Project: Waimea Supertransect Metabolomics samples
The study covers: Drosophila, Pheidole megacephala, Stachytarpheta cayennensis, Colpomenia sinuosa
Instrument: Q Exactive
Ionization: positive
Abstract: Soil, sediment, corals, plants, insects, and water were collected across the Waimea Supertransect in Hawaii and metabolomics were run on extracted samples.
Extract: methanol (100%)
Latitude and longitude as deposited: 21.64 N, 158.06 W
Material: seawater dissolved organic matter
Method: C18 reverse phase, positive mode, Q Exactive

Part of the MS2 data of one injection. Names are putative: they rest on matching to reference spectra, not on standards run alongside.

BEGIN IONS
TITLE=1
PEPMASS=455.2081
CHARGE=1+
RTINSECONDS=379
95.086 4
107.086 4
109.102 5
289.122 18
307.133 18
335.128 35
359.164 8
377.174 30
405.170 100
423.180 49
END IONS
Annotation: No annotation.

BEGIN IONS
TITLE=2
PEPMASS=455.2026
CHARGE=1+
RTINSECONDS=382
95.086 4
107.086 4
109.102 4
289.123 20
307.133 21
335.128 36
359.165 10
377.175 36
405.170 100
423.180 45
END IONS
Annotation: Unknown.

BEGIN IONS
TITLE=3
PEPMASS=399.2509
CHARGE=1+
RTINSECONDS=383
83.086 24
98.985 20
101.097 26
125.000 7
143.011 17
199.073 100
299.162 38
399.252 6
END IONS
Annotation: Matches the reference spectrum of Tri(butoxyethyl)phosphate. Formula C18H39O7P, ion [M+H]+, structure CCCCOCCOP(=O)(OCCOCCCC)OCCOCCCC.
Annotated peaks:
  83.086 C6H11+
  98.985 H4O4P+
  101.097 C6H13O+ (*CCOCCCC)
  125.000 C2H6O4P+
  143.011 C2H8O5P+
  199.073 C6H16O5P+
  299.162 C12H28O6P+ (*OP(=O)(OCCOCCCC)OCCOCCCC)
  399.252 C18H40O7P+ (precursor)

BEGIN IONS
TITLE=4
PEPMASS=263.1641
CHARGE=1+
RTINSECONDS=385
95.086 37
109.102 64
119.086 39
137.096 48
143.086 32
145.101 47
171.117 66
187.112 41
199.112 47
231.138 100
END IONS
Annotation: Ion formula C16H23O3+; adduct and structure open.
Annotated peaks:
  95.086 C7H11+
  109.102 C8H13+
  119.086 C9H11+
  137.096 C9H13O+
  143.086 C11H11+
  145.101 C11H13+
  171.117 C13H15+
  187.112 C13H15O+
  199.112 C14H15O+
  231.138 C15H19O2+

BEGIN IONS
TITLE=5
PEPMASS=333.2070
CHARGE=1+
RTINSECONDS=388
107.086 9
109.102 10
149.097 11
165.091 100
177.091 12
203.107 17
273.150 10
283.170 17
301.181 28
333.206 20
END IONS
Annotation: Ion formula C20H29O4+; adduct and structure open.
Annotated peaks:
  107.086 C8H11+
  109.102 C8H13+
  149.097 C10H13O+
  165.091 C10H13O2+
  177.091 C11H13O2+
  203.107 C13H15O2+
  273.150 C17H21O3+
  283.170 C19H23O2+
  301.181 C19H25O3+
  333.206 C20H29O4+ (precursor)

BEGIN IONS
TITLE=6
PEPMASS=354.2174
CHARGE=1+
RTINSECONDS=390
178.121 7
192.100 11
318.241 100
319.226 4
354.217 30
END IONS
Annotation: No annotation.

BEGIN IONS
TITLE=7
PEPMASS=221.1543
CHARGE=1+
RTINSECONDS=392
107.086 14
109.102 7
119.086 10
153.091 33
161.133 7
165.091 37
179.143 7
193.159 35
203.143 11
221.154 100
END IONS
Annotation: Ion formula C14H21O2+; adduct and structure open.
Annotated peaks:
  107.086 C8H11+
  109.102 C8H13+
  119.086 C9H11+
  153.091 C9H13O2+
  161.133 C12H17+
  165.091 C10H13O2+
  179.143 C12H19O+
  193.159 C13H21O+
  203.143 C14H19O+
  221.154 C14H21O2+ (precursor)

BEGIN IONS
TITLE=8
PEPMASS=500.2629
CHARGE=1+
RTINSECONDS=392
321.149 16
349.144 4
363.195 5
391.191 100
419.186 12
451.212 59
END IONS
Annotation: Unassigned.
